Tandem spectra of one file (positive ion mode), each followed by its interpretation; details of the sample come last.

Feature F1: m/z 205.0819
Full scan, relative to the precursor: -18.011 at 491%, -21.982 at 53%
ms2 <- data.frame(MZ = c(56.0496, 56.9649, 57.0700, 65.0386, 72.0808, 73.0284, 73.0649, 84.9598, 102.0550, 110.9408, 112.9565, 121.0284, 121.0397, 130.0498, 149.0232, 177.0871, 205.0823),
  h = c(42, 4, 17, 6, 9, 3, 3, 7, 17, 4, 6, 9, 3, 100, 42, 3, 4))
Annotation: Ion C7H13N2O5+, likely [M+H]+ of C7H12N2O5; structure open. Estimated probability 0.91. It comes off at 746 s. Energy setting: 35.
Possible structures for C7H12N2O5 [M+H]+ (probability): O=CN(CCNCC(=O)O)CC(=O)O (in silico), p=0.18; glycyl-glutamate, NCC(=O)NC(CCC(=O)O)C(=O)O, p=0.04; none of these, p=0.78
Peak assignments: 205.0823 = precursor; 130.0498 = C5H8NO3+ loss of C2H5NO2; 102.0550 = C4H8NO2+; 72.0808 = C4H10N+; 65.0386 = C5H5+; 57.0700 = C4H9+; 56.0496 = C3H6N+

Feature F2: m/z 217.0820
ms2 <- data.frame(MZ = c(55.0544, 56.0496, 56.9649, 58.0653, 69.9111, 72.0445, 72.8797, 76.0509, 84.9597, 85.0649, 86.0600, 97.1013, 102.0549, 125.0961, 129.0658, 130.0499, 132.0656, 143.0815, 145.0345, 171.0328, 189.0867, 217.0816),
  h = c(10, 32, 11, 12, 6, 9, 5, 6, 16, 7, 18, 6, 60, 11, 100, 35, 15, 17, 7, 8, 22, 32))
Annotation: Ion formula C8H13N2O5+; adduct and structure open. Class: Carboxylic acids and derivatives. Estimated probability 0.99. It comes off at 752 s. Energy setting: 35.
Possible structures for C8H14N2O6 [M+H-H2O]+ (probability): Ethylenediaminetriacetic acid, O=C(O)CNCCN(CC(=O)O)CC(=O)O, p=0.30; none of these, p=0.70
Peak assignments: 217.0816 = precursor; 189.0867 = C7H13N2O4+ loss of CO; 143.0815 = C6H11N2O2+ loss of C2H2O3; 132.0656 = C5H10NO3+ loss of C3H3NO2; 130.0499 = C5H8NO3+ loss of C3H5NO2; 129.0658 = C5H9N2O2+ loss of C3H4O3; 102.0549 = C4H8NO2+; 97.1013 = C7H13+; 86.0600 = C4H8NO+; 85.0649 = C5H9O+; 72.0445 = C3H6NO+; 58.0653 = C3H8N+; 56.0496 = C3H6N+; 55.0544 = C4H7+

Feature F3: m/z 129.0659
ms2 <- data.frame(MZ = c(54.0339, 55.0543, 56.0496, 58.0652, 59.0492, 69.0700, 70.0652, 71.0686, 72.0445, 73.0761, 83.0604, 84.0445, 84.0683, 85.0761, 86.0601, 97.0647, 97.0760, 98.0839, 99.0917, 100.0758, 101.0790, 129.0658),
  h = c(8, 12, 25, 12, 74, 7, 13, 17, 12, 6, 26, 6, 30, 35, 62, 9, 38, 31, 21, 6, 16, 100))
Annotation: Ion formula C5H9N2O2+; adduct and structure open. Estimated probability 1.00. It comes off at 748 s. Energy setting: 35.
Peak assignments: 129.0658 = precursor; 86.0601 = C4H8NO+ loss of HNCO; 85.0761 = C4H9N2+ loss of CO2; 84.0445 = C4H6NO+ loss of CH3NO; 83.0604 = C4H7N2+ loss of CH2O2; 73.0761 = C3H9N2+ loss of C2O2; 72.0445 = C3H6NO+ loss of C2H3NO; 70.0652 = C4H8N+ loss of CHNO2; 59.0492 = C3H7O+ loss of C2H2N2O; 58.0652 = C3H8N+ loss of C2HNO2; 56.0496 = C3H6N+ loss of C2H3NO2; 55.0543 = C4H7+ loss of CH2N2O2; 54.0339 = C3H4N+ loss of C2H5NO2

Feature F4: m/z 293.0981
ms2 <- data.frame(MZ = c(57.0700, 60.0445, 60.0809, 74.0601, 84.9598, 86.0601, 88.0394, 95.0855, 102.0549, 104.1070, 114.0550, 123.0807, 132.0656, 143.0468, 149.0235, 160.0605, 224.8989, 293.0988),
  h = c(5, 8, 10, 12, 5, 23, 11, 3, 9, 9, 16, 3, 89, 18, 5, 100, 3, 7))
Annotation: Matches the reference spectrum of EDTA. Formula C10H16N2O8, ion [M+H]+, structure C(C(=O)O)N(CCN(CC(=O)O)CC(=O)O)CC(=O)O. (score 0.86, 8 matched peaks). It comes off at 746 s. Energy setting: 35.
Peak assignments: 293.0988 = precursor; 160.0605 = C6H10NO4+; 132.0656 = C5H10NO3+; 114.0550 = C5H8NO2+; 102.0549 = C4H8NO2+; 88.0394 = C3H6NO2+; 86.0601 = C4H8NO+; 74.0601 = C3H8NO+; 60.0445 = C2H6NO+

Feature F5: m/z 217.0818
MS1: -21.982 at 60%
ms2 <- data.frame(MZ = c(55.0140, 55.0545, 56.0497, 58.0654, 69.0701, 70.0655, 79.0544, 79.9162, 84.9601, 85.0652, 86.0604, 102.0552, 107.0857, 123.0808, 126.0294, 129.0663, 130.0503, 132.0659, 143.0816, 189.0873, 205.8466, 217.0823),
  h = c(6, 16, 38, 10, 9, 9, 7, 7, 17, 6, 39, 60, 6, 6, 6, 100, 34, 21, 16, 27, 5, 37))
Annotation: Ion formula C8H13N2O5+; adduct and structure open. Class: Carboxylic acids and derivatives. Estimated probability 0.99. It comes off at 748 s. Energy setting: 35.
Possible structures for C8H14N2O6 [M+H-H2O]+ (probability): Ethylenediaminetriacetic acid, O=C(O)CNCCN(CC(=O)O)CC(=O)O, p=0.30; none of these, p=0.70
Peak assignments: 217.0823 = precursor; 189.0873 = C7H13N2O4+ loss of CO; 143.0816 = C6H11N2O2+ loss of C2H2O3; 132.0659 = C5H10NO3+ loss of C3H3NO2; 130.0503 = C5H8NO3+ loss of C3H5NO2; 129.0663 = C5H9N2O2+ loss of C3H4O3; 102.0552 = C4H8NO2+; 86.0604 = C4H8NO+; 85.0652 = C5H9O+; 79.0544 = C6H7+; 70.0655 = C4H8N+; 69.0701 = C5H9+; 58.0654 = C3H8N+; 56.0497 = C3H6N+; 55.0545 = C4H7+

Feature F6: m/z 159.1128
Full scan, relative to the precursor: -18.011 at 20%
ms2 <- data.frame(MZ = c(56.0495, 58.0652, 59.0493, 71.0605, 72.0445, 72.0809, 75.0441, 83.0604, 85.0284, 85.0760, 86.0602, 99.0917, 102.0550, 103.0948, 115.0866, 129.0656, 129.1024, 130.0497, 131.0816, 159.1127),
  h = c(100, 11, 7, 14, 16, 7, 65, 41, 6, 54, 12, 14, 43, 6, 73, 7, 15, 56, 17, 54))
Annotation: Tentative composition C7H15N2O2+. Estimated probability 0.76. It comes off at 751 s. Energy setting: 35.
Peak assignments: 159.1127 = precursor; 131.0816 = C5H11N2O2+ loss of C2H4; 129.1024 = C6H13N2O+ loss of CH2O; 129.0656 = C5H9N2O2+ loss of C2H6; 115.0866 = C5H11N2O+ loss of C2H4O; 102.0550 = C4H8NO2+ loss of C3H7N; 99.0917 = C5H11N2+ loss of C2H4O2; 86.0602 = C4H8NO+ loss of C3H7NO; 85.0760 = C4H9N2+ loss of C3H6O2; 85.0284 = C4H5O2+ loss of C3H10N2; 83.0604 = C4H7N2+ loss of C3H8O2; 75.0441 = C3H7O2+ loss of C4H8N2; 72.0809 = C4H10N+ loss of C3H5NO2; 72.0445 = C3H6NO+ loss of C4H9NO; 71.0605 = C3H7N2+ loss of C4H8O2; 59.0493 = C3H7O+; 58.0652 = C3H8N+; 56.0495 = C3H6N+

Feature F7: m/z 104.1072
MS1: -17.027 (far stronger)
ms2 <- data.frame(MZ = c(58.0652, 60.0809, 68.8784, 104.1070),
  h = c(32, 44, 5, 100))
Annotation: Ion formula C5H14NO+; adduct and structure open. Class: Organonitrogen compounds. Estimated probability 1.00. It comes off at 751 s. Energy setting: 35.
Peak assignments: 104.1070 = precursor; 60.0809 = C3H10N+ loss of C2H4O; 58.0652 = C3H8N+ loss of C2H6O

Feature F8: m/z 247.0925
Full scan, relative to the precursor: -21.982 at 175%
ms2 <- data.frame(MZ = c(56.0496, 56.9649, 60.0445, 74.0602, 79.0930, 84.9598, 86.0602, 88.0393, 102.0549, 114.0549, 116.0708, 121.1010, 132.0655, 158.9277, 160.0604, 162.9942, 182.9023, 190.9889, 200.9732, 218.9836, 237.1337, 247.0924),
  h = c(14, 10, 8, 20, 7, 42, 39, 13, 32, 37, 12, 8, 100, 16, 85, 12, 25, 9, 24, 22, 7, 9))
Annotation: Ion formula C9H15N2O6+; adduct and structure open. Estimated probability 0.98. It comes off at 747 s. Energy setting: 35.
Possible structures (probability): O=C(O)CN(CO)CCN(CC(=O)O)CC(=O)O as [M+H-H2O]+, p=0.24; C=[N+](CCN(CC(=O)O)CC(=O)O)CC(=O)O as [M]+, p=0.09; none of these, p=0.67
Peak assignments: 247.0924 = precursor; 160.0604 = C6H10NO4+ loss of C3H5NO2; 132.0655 = C5H10NO3+; 116.0708 = C5H10NO2+; 114.0549 = C5H8NO2+; 102.0549 = C4H8NO2+; 88.0393 = C3H6NO2+; 86.0602 = C4H8NO+; 74.0602 = C3H8NO+; 60.0445 = C2H6NO+; 56.0496 = C3H6N+

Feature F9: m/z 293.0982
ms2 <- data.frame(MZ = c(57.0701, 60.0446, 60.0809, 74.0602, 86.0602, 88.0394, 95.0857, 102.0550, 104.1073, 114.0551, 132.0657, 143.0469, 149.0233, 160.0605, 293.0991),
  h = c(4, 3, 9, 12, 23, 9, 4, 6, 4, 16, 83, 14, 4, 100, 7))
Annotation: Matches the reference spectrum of EDTA. Formula C10H16N2O8, ion [M+H]+, structure O=C(O)CN(CCN(CC(=O)O)CC(=O)O)CC(=O)O. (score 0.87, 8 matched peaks). It comes off at 749 s. Energy setting: 35.
Peak assignments: 293.0991 = precursor; 160.0605 = C6H10NO4+; 132.0657 = C5H10NO3+; 114.0551 = C5H8NO2+; 102.0550 = C4H8NO2+; 88.0394 = C3H6NO2+; 86.0602 = C4H8NO+; 74.0602 = C3H8NO+; 60.0446 = C2H6NO+

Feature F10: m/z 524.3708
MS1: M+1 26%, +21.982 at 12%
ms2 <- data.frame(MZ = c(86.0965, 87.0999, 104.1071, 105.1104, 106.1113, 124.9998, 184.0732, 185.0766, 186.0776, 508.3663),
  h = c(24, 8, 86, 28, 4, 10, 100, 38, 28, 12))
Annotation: Fragments are those of a lysophosphatidylcholine. Mass fits LPC 18:0, C26H54NO7P, as [M+H]+. It comes off at 749 s. Energy setting: 35.
Peak assignments: 184.0732 = C5H15NO4P+; 124.9998 = C2H6O4P+; 104.1071 = C5H14NO+; 86.0965 = C5H12N+

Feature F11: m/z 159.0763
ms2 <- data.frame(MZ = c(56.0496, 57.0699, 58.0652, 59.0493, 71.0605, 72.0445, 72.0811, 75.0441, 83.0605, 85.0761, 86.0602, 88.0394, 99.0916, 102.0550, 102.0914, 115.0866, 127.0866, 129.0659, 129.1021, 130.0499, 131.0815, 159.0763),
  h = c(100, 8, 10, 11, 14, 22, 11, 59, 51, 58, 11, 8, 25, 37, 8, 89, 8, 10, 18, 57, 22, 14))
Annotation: Ion formula C6H11N2O3+; adduct and structure open. Estimated probability 0.99. It comes off at 746 s. Energy setting: 35.
Peak assignments: 159.0763 = precursor; 131.0815 = C5H11N2O2+ loss of CO; 130.0499 = C5H8NO3+ loss of CH3N; 129.0659 = C5H9N2O2+ loss of CH2O; 115.0866 = C5H11N2O+ loss of CO2; 102.0550 = C4H8NO2+ loss of C2H3NO; 88.0394 = C3H6NO2+ loss of C3H5NO; 86.0602 = C4H8NO+ loss of C2H3NO2; 85.0761 = C4H9N2+ loss of C2H2O3; 83.0605 = C4H7N2+ loss of C2H4O3; 75.0441 = C3H7O2+ loss of C3H4N2O; 72.0811 = C4H10N+ loss of C2HNO3; 72.0445 = C3H6NO+ loss of C3H5NO2; 71.0605 = C3H7N2+ loss of C3H4O3; 59.0493 = C3H7O+; 58.0652 = C3H8N+; 57.0699 = C4H9+; 56.0496 = C3H6N+

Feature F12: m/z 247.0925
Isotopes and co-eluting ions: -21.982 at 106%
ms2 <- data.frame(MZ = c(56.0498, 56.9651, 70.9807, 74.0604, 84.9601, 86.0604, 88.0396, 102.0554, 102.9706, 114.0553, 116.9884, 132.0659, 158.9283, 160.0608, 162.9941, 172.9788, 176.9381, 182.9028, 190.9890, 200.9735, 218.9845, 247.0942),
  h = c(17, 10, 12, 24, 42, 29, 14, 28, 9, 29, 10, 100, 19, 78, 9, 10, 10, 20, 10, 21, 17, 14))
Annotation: Ion formula C9H15N2O6+; adduct and structure open. Estimated probability 0.98. It comes off at 750 s. Energy setting: 35.
Possible structures (probability): O=C(O)CN(CO)CCN(CC(=O)O)CC(=O)O as [M+H-H2O]+, p=0.24; C=[N+](CCN(CC(=O)O)CC(=O)O)CC(=O)O as [M]+, p=0.09; none of these, p=0.67
Peak assignments: 247.0942 = precursor; 160.0608 = C6H10NO4+ loss of C3H5NO2; 132.0659 = C5H10NO3+; 114.0553 = C5H8NO2+; 102.0554 = C4H8NO2+; 88.0396 = C3H6NO2+; 86.0604 = C4H8NO+; 74.0604 = C3H8NO+; 56.0498 = C3H6N+

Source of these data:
MS platform: Thermo Orbitrap ID-X tribrid
Study design: Plasma metabolomics of adult COVID-19 patients to find metabolite changes linked to disease severity (non-severe outpatients versus severe hospitalized patients).
Sample: run type: pooled QC; chromatography: Reversed phase; Thermo Accucore C18 (100 2.1mm, 2.6um); material: Blood (plasma)
Title: Metabolomics of COVID patients
